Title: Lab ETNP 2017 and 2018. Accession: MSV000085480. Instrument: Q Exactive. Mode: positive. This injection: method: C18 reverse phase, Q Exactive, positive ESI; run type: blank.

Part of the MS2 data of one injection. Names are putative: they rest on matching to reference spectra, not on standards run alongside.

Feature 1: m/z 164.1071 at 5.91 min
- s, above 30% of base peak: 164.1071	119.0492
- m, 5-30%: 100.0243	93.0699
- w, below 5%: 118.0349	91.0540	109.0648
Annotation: Ion formula C10H14NO+; adduct and structure open.
Annotated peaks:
93.0699: C7H9+
119.0492: C8H7O+
164.1071: C10H14NO+ (precursor)

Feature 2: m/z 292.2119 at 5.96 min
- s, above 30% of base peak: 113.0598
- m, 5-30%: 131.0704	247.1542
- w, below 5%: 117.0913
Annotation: Ion C14H30NO5+, likely [M+NH4]+ of C14H26O5; structure open.
Annotated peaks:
113.0598: C6H9O2+
131.0704: C6H11O3+
247.1542: C12H23O5+

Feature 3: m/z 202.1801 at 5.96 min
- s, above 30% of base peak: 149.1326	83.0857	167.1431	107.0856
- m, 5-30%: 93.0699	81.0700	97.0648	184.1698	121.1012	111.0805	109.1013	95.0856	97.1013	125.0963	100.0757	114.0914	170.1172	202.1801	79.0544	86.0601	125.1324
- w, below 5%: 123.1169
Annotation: Ion formula C11H24NO2+; adduct and structure open.
Annotated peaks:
79.0544: C6H7+
81.0700: C6H9+
83.0857: C6H11+
86.0601: C4H8NO+
93.0699: C7H9+
95.0856: C7H11+
97.0648: C6H9O+
97.1013: C7H13+
100.0757: C5H10NO+
107.0856: C8H11+
109.1013: C8H13+
111.0805: C7H11O+
114.0914: C6H12NO+
121.1012: C9H13+
123.1169: C9H15+
125.0963: C8H13O+
125.1324: C9H17+
149.1326: C11H17+
167.1431: C11H19O+
184.1698: C11H22NO+
202.1801: C11H24NO2+ (precursor)

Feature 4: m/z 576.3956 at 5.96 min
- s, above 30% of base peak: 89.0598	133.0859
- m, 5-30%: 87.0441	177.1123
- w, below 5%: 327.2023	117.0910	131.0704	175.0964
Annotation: Ion C26H58NO12+, likely [M+NH4]+ of C26H54O12; structure open.
Chance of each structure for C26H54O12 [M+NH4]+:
COCCOCCOCCOCCOCCOCCOCCOCCOCCOCCOCCOC(C)C (21%)
CCCOCCOCCOCCOCCOCCOCCOCCOCCOCCOCCOCCOC (9%)
CCCOCCOCCOCCOCC(COCCOCCOCCOC)OCCOCCOCCOC (4%)
other (66%)
Annotated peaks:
87.0441: C4H7O2+
89.0598: C4H9O2+
117.0910: C6H13O2+
133.0859: C6H13O3+
177.1123: C8H17O4+
327.2023: C14H31O8+

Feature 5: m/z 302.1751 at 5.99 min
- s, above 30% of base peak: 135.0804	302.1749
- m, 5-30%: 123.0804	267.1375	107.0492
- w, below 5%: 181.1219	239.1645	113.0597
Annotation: Ion formula C18H24NO3+; adduct and structure open. Likely class: Benzene and substituted derivatives.
Annotated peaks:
107.0492: C7H7O+
123.0804: C8H11O+
135.0804: C9H11O+
267.1375: C18H19O2+
302.1749: C18H24NO3+ (precursor)

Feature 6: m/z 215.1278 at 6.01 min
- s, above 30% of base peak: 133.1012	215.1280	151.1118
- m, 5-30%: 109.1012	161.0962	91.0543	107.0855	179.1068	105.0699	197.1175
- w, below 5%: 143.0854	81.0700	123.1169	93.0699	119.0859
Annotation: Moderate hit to 2-Undecenedioic acid, O=C(O)C=CCCCCCCCC(=O)O; C11H18O4 as [M+H]+. The formula is firmer than the structure. Shorthand FA 11:2;O2.
Annotated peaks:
81.0700: C6H9+
91.0543: C7H7+
93.0699: C7H9+
105.0699: C8H9+
107.0855: C8H11+
109.1012: C8H13+
123.1169: C9H15+
133.1012: C10H13+
151.1118: C10H15O+
215.1280: C11H19O4+ (precursor)

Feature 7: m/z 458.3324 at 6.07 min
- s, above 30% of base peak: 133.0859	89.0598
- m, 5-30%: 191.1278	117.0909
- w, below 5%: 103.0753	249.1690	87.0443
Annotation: Ion C21H48NO9+, likely [M+NH4]+ of C21H44O9; structure open.
Chance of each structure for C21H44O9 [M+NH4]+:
CC(CO)OCC(C)OCC(C)OCC(C)OCC(C)OCCOCCOCCO (in silico) (9%)
CC(O)COC(C)COC(C)COC(C)COC(C)COCCOCCOCCO (in silico) (4%)
other (87%)
Annotated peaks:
89.0598: C4H9O2+
103.0753: C5H11O2+
117.0909: C6H13O2+
133.0859: C6H13O3+
191.1278: C9H19O4+

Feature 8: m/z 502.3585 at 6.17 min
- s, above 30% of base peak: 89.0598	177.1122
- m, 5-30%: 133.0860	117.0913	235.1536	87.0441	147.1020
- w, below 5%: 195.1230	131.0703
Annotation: Ion C23H52NO10+, likely [M+NH4]+ of C23H48O10; structure open.
Chance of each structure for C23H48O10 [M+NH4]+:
CC(CO)OCC(C)OCC(C)OCC(C)OCC(C)OCCOCCOCCOCCO (in silico) (9%)
CC(O)COC(C)COC(C)COC(C)COC(C)COCCOCCOCCOCCO (in silico) (8%)
other (83%)
Annotated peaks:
87.0441: C4H7O2+
89.0598: C4H9O2+
117.0913: C6H13O2+
133.0860: C6H13O3+
147.1020: C7H15O3+
177.1122: C8H17O4+
235.1536: C11H23O5+

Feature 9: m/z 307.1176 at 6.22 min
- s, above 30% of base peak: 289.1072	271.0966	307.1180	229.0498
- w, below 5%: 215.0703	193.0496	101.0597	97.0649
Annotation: Ion C16H19O6+, likely [M+H]+ of C16H18O6; structure open.
Annotated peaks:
193.0496: C10H9O4+
215.0703: C13H11O3+
229.0498: C13H9O4+
271.0966: C16H15O4+
289.1072: C16H17O5+
307.1180: C16H19O6+ (precursor)

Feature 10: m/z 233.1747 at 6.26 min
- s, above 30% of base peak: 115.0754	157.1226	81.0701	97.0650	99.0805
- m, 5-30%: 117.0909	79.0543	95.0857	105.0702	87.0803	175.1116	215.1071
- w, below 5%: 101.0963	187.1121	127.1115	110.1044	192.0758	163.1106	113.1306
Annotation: Ion formula C12H25O4+; adduct and structure open.
Annotated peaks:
79.0543: C6H7+
81.0701: C6H9+
87.0803: C5H11O+
95.0857: C7H11+
97.0650: C6H9O+
99.0805: C6H11O+
101.0963: C6H13O+
105.0702: C8H9+
115.0754: C6H11O2+
117.0909: C6H13O2+
127.1115: C8H15O+
157.1226: C9H17O2+

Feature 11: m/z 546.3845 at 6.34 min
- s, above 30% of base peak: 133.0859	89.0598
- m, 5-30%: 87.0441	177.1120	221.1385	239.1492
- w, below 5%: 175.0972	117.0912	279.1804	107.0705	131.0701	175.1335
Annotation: Ion C25H56NO11+, likely [M+NH4]+ of C25H52O11; structure open. Likely class: Organooxygen compounds.
Chance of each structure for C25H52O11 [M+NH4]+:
CC(CO)OCC(C)OCC(C)OCC(C)OCC(C)OCCOCCOCCOCCOCCO (in silico) (11%)
CC(O)COC(C)COC(C)COC(C)COC(C)COCCOCCOCCOCCOCCO (in silico) (5%)
other (84%)
Annotated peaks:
87.0441: C4H7O2+
89.0598: C4H9O2+
117.0912: C6H13O2+
133.0859: C6H13O3+
175.0972: C8H15O4+
177.1120: C8H17O4+
221.1385: C10H21O5+
239.1492: C10H23O6+
279.1804: C13H27O6+

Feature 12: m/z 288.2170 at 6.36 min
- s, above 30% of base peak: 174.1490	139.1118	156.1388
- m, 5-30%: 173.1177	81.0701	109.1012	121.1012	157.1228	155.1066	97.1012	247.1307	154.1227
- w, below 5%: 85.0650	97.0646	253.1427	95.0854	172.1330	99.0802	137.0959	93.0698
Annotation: Ion formula C15H30NO4+; adduct and structure open.
Annotated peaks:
81.0701: C6H9+
85.0650: C5H9O+
97.0646: C6H9O+
97.1012: C7H13+
109.1012: C8H13+
121.1012: C9H13+
139.1118: C9H15O+
154.1227: C9H16NO+
155.1066: C9H15O2+
156.1388: C9H18NO+
157.1228: C9H17O2+
173.1177: C9H17O3+
174.1490: C9H20NO2+

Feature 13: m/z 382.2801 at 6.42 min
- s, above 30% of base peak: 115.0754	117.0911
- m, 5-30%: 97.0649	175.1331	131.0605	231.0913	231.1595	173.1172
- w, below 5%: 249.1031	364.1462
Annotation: Ion C18H40NO7+, likely [M+NH4]+ of C18H36O7; structure open.
Chance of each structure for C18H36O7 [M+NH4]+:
CC(O)COC(C)COC(C)COC(C)COC(C)COCC1CO1 (in silico) (7%)
CC(O)COC(C)COCC(C)OCC(C)OCC1COC(C)(C)O1 (4%)
CC(=O)COCC(C)OCC(C)OCC(C)OCC(C)OCC(C)O (in silico) (3%)
other (86%)
Annotated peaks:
97.0649: C6H9O+
115.0754: C6H11O2+
117.0911: C6H13O2+
173.1172: C9H17O3+
175.1331: C9H19O3+

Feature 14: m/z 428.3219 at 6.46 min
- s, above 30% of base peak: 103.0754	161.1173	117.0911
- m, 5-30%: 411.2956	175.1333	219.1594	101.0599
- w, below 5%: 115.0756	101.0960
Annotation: Ion C20H46NO8+, likely [M+NH4]+ of C20H42O8; structure open.
Annotated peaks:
101.0599: C5H9O2+
103.0754: C5H11O2+
115.0756: C6H11O2+
117.0911: C6H13O2+
161.1173: C8H17O3+
175.1333: C9H19O3+
219.1594: C11H23O4+
411.2956: C20H43O8+

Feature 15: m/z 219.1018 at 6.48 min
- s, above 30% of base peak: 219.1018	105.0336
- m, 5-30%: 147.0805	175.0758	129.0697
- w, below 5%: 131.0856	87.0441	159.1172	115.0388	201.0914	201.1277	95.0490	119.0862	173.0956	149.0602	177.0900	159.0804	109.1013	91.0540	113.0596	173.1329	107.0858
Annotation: Ion formula C13H15O3+; adduct and structure open.
Annotated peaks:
87.0441: C4H7O2+
95.0490: C6H7O+
105.0336: C7H5O+
115.0388: C5H7O3+
119.0862: C9H11+
129.0697: C10H9+
131.0856: C10H11+
147.0805: C10H11O+
149.0602: C9H9O2+
173.0956: C12H13O+
175.0758: C11H11O2+
201.0914: C13H13O2+
219.1018: C13H15O3+ (precursor)

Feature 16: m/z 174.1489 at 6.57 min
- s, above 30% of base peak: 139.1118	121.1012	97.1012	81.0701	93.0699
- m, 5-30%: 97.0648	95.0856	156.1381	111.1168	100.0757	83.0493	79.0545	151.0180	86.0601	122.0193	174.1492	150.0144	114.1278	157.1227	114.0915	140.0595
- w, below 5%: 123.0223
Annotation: Ion formula C9H20NO2+; adduct and structure open.
Annotated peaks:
79.0545: C6H7+
81.0701: C6H9+
83.0493: C5H7O+
86.0601: C4H8NO+
93.0699: C7H9+
95.0856: C7H11+
97.0648: C6H9O+
97.1012: C7H13+
100.0757: C5H10NO+
111.1168: C8H15+
114.0915: C6H12NO+
114.1278: C7H16N+
121.1012: C9H13+
139.1118: C9H15O+
156.1381: C9H18NO+
157.1227: C9H17O2+
174.1492: C9H20NO2+ (precursor)

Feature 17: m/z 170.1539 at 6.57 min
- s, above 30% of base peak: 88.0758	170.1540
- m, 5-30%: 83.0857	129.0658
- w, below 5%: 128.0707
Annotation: Ion formula C10H20NO+; adduct and structure open.
Annotated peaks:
83.0857: C6H11+
88.0758: C4H10NO+
170.1540: C10H20NO+ (precursor)

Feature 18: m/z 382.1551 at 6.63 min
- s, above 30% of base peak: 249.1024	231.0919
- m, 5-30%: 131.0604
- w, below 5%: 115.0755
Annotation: C24H20N3O2+ fits the precursor and fragments; [M+H]+ of C24H19N3O2. Structure not assigned.
Annotated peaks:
131.0604: C8H7N2+
231.0919: C16H11N2+
249.1024: C16H13N2O+

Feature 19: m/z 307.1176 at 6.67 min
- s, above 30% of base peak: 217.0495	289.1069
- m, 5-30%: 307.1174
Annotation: Ion C16H19O6+, likely [M+H]+ of C16H18O6; structure open.
Annotated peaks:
217.0495: C12H9O4+
289.1069: C16H17O5+
307.1174: C16H19O6+ (precursor)

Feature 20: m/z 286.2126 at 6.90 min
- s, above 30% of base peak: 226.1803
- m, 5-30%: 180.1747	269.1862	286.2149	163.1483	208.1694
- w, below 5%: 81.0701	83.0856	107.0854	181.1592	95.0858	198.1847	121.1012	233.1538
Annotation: Ion C14H28N3O3+, likely [M+H]+ of C14H27N3O3; structure open.
Annotated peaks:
81.0701: C6H9+
83.0856: C6H11+
95.0858: C7H11+
107.0854: C8H11+
163.1483: C12H19+
180.1747: C12H22N+
181.1592: C12H21O+
198.1847: C12H24NO+
208.1694: C13H22NO+
226.1803: C13H24NO2+
269.1862: C14H25N2O3+
286.2149: C14H28N3O3+ (precursor)

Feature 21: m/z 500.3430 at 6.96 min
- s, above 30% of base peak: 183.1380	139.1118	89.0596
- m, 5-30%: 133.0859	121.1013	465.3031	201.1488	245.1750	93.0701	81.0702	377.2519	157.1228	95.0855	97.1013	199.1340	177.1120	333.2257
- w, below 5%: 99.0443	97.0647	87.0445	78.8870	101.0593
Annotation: Ion C23H50NO10+, likely [M+NH4]+ of C23H46O10; structure open.
Annotated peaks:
81.0702: C6H9+
89.0596: C4H9O2+
93.0701: C7H9+
95.0855: C7H11+
97.0647: C6H9O+
97.1013: C7H13+
99.0443: C5H7O2+
121.1013: C9H13+
133.0859: C6H13O3+
139.1118: C9H15O+
157.1228: C9H17O2+
177.1120: C8H17O4+
183.1380: C11H19O2+
201.1488: C11H21O3+
245.1750: C13H25O4+

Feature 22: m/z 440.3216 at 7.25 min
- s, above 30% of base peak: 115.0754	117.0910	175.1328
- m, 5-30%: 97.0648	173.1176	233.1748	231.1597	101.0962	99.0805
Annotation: Ion C21H46NO8+, likely [M+NH4]+ of C21H42O8; structure open. Likely class: Organooxygen compounds.
Chance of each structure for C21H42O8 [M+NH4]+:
CC(O)COC(C)COC(C)COC(C)COC(C)COC(C)COCC1CO1 (in silico) (13%)
other (87%)
Annotated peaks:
97.0648: C6H9O+
99.0805: C6H11O+
101.0962: C6H13O+
115.0754: C6H11O2+
117.0910: C6H13O2+
173.1176: C9H17O3+
175.1328: C9H19O3+
231.1597: C12H23O4+
233.1748: C12H25O4+

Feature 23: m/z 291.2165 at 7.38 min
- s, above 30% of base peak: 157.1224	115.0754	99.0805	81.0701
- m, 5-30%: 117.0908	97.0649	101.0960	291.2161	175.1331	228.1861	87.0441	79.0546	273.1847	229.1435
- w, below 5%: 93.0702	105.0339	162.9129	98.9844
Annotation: Best ion formula, uncertain: C15H31O5+.
Annotated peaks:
79.0546: C6H7+
81.0701: C6H9+
87.0441: C4H7O2+
93.0702: C7H9+
97.0649: C6H9O+
99.0805: C6H11O+
101.0960: C6H13O+
105.0339: C7H5O+
115.0754: C6H11O2+
117.0908: C6H13O2+
157.1224: C9H17O2+
175.1331: C9H19O3+
229.1435: C12H21O4+
291.2161: C15H31O5+ (precursor)

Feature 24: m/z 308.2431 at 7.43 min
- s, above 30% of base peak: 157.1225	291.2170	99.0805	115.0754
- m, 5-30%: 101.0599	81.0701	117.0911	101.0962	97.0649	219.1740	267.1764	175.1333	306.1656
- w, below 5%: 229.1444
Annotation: Ion C15H34NO5+, likely [M+NH4]+ of C15H30O5; structure open.
Annotated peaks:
81.0701: C6H9+
97.0649: C6H9O+
99.0805: C6H11O+
101.0599: C5H9O2+
101.0962: C6H13O+
115.0754: C6H11O2+
117.0911: C6H13O2+
157.1225: C9H17O2+
175.1333: C9H19O3+
219.1740: C15H23O+
291.2170: C15H31O5+

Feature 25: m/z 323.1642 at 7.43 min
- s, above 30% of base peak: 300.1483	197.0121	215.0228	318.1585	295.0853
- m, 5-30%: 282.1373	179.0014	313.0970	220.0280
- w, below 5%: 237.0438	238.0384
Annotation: No annotation.
